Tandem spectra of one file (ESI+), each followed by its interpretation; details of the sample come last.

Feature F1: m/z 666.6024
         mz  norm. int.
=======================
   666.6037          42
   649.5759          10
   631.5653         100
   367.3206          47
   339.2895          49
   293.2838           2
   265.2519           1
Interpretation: Level 3: DG 18:1_20:1 | C41H76O5 | [M+NH4]+. Retention 8.5 min.
Peak formulas, by exact mass: 666.6037 C41H80NO5+ (precursor); 649.5759 C41H77O5+; 631.5653 C41H75O4+; 367.3206 C23H43O3+; 339.2895 C21H39O3+

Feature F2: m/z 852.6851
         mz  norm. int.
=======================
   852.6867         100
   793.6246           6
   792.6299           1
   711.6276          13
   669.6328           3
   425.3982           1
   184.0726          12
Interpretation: Level 3: PC O-42:4 | C50H94NO7P | [M+H]+. Sum composition; the individual chains are not resolved. Retention 8.5 min.
Peak formulas, by exact mass: 852.6867 C50H95NO7P+ (precursor); 711.6276 C47H83O4+; 425.3982 C27H53O3+; 184.0726 C5H15NO4P+

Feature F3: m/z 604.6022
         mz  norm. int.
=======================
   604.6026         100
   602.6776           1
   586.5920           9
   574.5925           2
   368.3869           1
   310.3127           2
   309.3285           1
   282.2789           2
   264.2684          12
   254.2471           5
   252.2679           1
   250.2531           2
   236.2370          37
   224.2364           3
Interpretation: Lipid: Cer 40:1;O2 (C40H79NO3, [M+H-H2O]+). Retention 8.5 min.
Peak formulas, by exact mass: 604.6026 C40H78NO2+ (precursor); 586.5920 C40H76NO+; 574.5925 C39H76NO+; 282.2789 C18H36NO+; 264.2684 C18H34N+; 254.2471 C16H32NO+; 250.2531 C17H32N+; 236.2370 C16H30N+; 224.2364 C15H30N+

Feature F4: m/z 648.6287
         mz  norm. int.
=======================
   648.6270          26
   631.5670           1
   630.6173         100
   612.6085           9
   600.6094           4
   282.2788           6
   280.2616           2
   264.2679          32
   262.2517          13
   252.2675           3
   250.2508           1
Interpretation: Fragments are those of a ceramide. Mass fits Cer 42:2;O2, C42H81NO3, as [M+H]+. Retention 8.5 min.
Peak formulas, by exact mass: 648.6270 C42H82NO3+ (precursor); 630.6173 C42H80NO2+; 612.6085 C42H78NO+; 282.2788 C18H36NO+; 264.2679 C18H34N+; 262.2517 C18H32N+

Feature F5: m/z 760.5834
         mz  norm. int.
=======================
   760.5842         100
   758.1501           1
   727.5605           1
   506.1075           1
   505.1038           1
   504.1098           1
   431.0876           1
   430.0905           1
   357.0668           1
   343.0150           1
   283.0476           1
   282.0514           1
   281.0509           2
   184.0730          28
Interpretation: PC 34:1, C42H82NO8P, [M+H]+; phosphatidylcholine by its class-specific fragments. Retention 8.5 min.
Peak formulas, by exact mass: 760.5842 C42H83NO8P+ (precursor); 184.0730 C5H15NO4P+

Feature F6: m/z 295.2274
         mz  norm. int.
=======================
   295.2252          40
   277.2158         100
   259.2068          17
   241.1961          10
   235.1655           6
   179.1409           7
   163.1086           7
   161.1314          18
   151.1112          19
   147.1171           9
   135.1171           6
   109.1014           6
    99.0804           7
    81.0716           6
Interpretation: Likely formula C18H30O3 ([M+H]+, ion C18H31O3+). Retention 8.6 min.
Peak formulas, by exact mass: 295.2252 C18H31O3+ (precursor); 277.2158 C18H29O2+; 241.1961 C18H25+; 161.1314 C12H17+; 151.1112 C10H15O+; 147.1171 C11H15+; 135.1171 C10H15+; 109.1014 C8H13+; 99.0804 C6H11O+

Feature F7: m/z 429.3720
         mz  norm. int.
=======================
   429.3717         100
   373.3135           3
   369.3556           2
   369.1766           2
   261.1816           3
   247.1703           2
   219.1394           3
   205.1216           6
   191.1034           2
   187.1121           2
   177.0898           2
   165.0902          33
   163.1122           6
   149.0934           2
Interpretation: The ion is C29H49O2+. Retention 8.6 min.
Peak formulas, by exact mass: 429.3717 C29H49O2+ (precursor); 205.1216 C13H17O2+; 187.1121 C13H15O+; 177.0898 C11H13O2+; 165.0902 C10H13O2+; 163.1122 C11H15O+
Ranked candidates for C29H48O2 [M+H]+: 0.26 Cc1c(C)c2c(c(C)c1O)CCC(C)(C=CCC(C)CCCC(C)CCCC(C)C)O2; 0.74 something else

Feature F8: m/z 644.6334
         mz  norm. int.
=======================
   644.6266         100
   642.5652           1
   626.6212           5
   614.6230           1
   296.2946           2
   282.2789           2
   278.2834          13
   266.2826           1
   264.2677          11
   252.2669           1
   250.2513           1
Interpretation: ceramide; Cer 43:2;O2; C43H83NO3; [M+H-H2O]+. Retention 8.7 min.
Peak formulas, by exact mass: 644.6266 C43H82NO2+ (precursor); 626.6212 C43H80NO+; 614.6230 C42H80NO+; 296.2946 C19H38NO+; 282.2789 C18H36NO+; 278.2834 C19H36N+; 266.2826 C18H36N+; 264.2677 C18H34N+; 252.2669 C17H34N+; 250.2513 C17H32N+

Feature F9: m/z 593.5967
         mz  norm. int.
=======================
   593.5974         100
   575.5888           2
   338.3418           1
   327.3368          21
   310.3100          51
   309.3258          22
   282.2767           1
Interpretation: The ion is C38H77N2O2+. Retention 8.7 min.
Peak formulas, by exact mass: 593.5974 C38H77N2O2+ (precursor); 327.3368 C20H43N2O+; 310.3100 C20H40NO+; 309.3258 C20H41N2+

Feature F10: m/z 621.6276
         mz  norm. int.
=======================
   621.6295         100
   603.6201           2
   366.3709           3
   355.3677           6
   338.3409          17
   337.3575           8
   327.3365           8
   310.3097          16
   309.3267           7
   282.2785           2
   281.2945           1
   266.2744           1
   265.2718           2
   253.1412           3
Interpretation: Likely formula C40H80N2O2 ([M+H]+, ion C40H81N2O2+). Retention 8.7 min.
Peak formulas, by exact mass: 621.6295 C40H81N2O2+ (precursor); 603.6201 C40H79N2O+; 366.3709 C24H48NO+; 355.3677 C22H47N2O+; 338.3409 C22H44NO+; 337.3575 C22H45N2+; 327.3365 C20H43N2O+; 310.3097 C20H40NO+; 309.3267 C20H41N2+; 282.2785 C18H36NO+; 281.2945 C18H37N2+
Ranked candidates for C40H80N2O2 [M+H]+: 0.21 CCCCCCCCCCCCCCCCCCCC(=O)NCCNC(=O)CCCCCCCCCCCCCCCCC (in silico); 0.79 something else

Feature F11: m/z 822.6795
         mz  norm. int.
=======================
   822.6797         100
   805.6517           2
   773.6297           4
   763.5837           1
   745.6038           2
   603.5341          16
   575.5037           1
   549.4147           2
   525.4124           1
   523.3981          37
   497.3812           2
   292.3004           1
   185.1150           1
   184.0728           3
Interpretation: Likely formula C49H88O8 ([M+NH4]+, ion C49H92NO8+). Likely class: Glycerolipids. Retention 8.7 min.
Peak formulas, by exact mass: 822.6797 C49H92NO8+ (precursor); 805.6517 C49H89O8+; 773.6297 C48H85O7+; 603.5341 C39H71O4+; 549.4147 C33H57O6+; 523.3981 C31H55O6+; 497.3812 C29H53O6+
Ranked candidates for C49H88O8 [M+NH4]+: 0.07 CCCCCCCCC=CCCCCCCCC(=O)OCC(COC(=O)CCCCCCCC=CCCCCCCCC)OC(=O)CCCCCCCC(=O)OC (in silico); 0.06 CCCCCCCCC=CCCCCCCCC(=O)OCC(COC(=O)CCCCCCCC(=O)OC)OC(=O)CCCCCCCC=CCCCCCCCC (in silico); 0.87 something else

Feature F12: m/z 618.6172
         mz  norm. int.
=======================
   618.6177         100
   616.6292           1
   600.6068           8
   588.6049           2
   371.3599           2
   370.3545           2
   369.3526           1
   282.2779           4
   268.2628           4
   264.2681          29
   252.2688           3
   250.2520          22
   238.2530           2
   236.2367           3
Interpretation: The ion is C41H80NO2+. Likely class: Sphingolipids. Retention 8.7 min.
Peak formulas, by exact mass: 618.6177 C41H80NO2+ (precursor); 600.6068 C41H78NO+; 588.6049 C40H78NO+; 282.2779 C18H36NO+; 268.2628 C17H34NO+; 264.2681 C18H34N+; 252.2688 C17H34N+; 250.2520 C17H32N+; 238.2530 C16H32N+; 236.2367 C16H30N+

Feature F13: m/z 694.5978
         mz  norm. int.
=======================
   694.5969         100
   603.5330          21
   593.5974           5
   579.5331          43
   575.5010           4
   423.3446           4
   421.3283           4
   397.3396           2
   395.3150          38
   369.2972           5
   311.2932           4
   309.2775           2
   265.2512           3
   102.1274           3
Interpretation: Likely formula C42H76O6 ([M+NH4]+, ion C42H80NO6+). Likely class: Glycerolipids. Retention 8.7 min.
Peak formulas, by exact mass: 694.5969 C42H80NO6+ (precursor); 603.5330 C39H71O4+; 579.5331 C37H71O4+; 575.5010 C37H67O4+; 423.3446 C26H47O4+; 421.3283 C26H45O4+; 395.3150 C24H43O4+; 369.2972 C22H41O4+; 311.2932 C20H39O2+; 265.2512 C18H33O+

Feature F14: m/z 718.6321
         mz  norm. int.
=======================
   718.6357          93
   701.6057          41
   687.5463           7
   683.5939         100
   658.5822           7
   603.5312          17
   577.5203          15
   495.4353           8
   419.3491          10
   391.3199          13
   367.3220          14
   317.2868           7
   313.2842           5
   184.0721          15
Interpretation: Tentative composition C45H84NO5+. Retention 8.8 min.
Peak formulas, by exact mass: 718.6357 C45H84NO5+ (precursor); 701.6057 C45H81O5+; 683.5939 C45H79O4+; 603.5312 C39H71O4+; 577.5203 C37H69O4+; 419.3491 C27H47O3+; 391.3199 C25H43O3+; 184.0721 C9H12O4+•

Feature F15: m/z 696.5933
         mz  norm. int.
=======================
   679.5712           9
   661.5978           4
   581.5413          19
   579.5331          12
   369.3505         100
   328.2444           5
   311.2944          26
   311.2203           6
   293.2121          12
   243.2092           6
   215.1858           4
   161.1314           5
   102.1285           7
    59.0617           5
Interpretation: Likely formula C45H74O4 ([M+NH4]+, ion C45H78NO4+). Retention 8.8 min.
Peak formulas, by exact mass: 579.5331 C37H71O4+; 369.3505 C27H45+; 311.2944 C20H39O2+; 311.2203 C18H31O4+; 293.2121 C18H29O3+; 243.2092 C18H27+; 161.1314 C12H17+

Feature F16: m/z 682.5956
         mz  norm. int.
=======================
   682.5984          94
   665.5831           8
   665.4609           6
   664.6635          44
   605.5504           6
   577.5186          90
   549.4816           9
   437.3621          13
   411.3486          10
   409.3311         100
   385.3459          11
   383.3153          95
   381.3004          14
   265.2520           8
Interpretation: Lipid: TG 38:1 (C41H76O6, [M+NH4]+). Only the total of carbons and double bonds is known. Retention 8.9 min.
Peak formulas, by exact mass: 682.5984 C41H80NO6+ (precursor); 605.5504 C39H73O4+; 577.5186 C37H69O4+; 437.3621 C27H49O4+; 409.3311 C25H45O4+; 383.3153 C23H43O4+; 381.3004 C23H41O4+; 265.2520 C18H33O+

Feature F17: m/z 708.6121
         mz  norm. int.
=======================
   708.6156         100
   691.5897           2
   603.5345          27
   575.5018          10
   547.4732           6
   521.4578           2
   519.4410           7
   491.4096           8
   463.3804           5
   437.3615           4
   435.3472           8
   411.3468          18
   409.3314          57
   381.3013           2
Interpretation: Level 3: TG 40:2 | C43H78O6 | [M+NH4]+. Retention 8.9 min.
Peak formulas, by exact mass: 708.6156 C43H82NO6+ (precursor); 691.5897 C43H79O6+; 603.5345 C39H71O4+; 575.5018 C37H67O4+; 547.4732 C35H63O4+; 521.4578 C33H61O4+; 519.4410 C33H59O4+; 491.4096 C31H55O4+; 437.3615 C27H49O4+; 435.3472 C27H47O4+; 411.3468 C25H47O4+; 409.3314 C25H45O4+

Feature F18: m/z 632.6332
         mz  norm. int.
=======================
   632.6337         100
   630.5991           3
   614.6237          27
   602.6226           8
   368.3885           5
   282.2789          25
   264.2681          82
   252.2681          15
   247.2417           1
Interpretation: The ion is C42H82NO2+. Retention 8.9 min.
Peak formulas, by exact mass: 632.6337 C42H82NO2+ (precursor); 614.6237 C42H80NO+; 602.6226 C41H80NO+; 368.3885 C24H50NO+; 282.2789 C18H36NO+; 264.2681 C18H34N+; 252.2681 C17H34N+

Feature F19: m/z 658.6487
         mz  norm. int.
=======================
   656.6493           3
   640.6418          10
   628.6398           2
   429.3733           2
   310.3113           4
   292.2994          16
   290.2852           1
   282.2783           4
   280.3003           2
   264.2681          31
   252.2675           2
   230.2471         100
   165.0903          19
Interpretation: Lipid: Cer 44:2;O2 (C44H85NO3, [M+H-H2O]+). Retention 8.9 min.
Peak formulas, by exact mass: 292.2994 C20H38N+; 264.2681 C18H34N+; 230.2471 C14H32NO+; 165.0903 C10H13O2+

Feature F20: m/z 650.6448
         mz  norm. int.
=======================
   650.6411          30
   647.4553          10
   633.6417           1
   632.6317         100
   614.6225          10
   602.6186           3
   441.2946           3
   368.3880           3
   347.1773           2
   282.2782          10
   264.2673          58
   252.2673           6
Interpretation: Head-group and chain ions give ceramide: Cer 18:1;O2/24:0, C42H83NO3, [M+H]+. Retention 9.0 min.
Peak formulas, by exact mass: 650.6411 C42H84NO3+ (precursor); 632.6317 C42H82NO2+; 614.6225 C42H80NO+; 282.2782 C18H36NO+; 264.2673 C18H34N+; 252.2673 C17H34N+

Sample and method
Source: Homo sapiens
Sample: time: 24 h; genotype: GCKR wild type overexpression; medium: delipidated serum DMEM; method: QTOF positive mode; material: cells; strain: Huh7 Lok cell line; dose: 200 uM; treatment: oleic acid
Project: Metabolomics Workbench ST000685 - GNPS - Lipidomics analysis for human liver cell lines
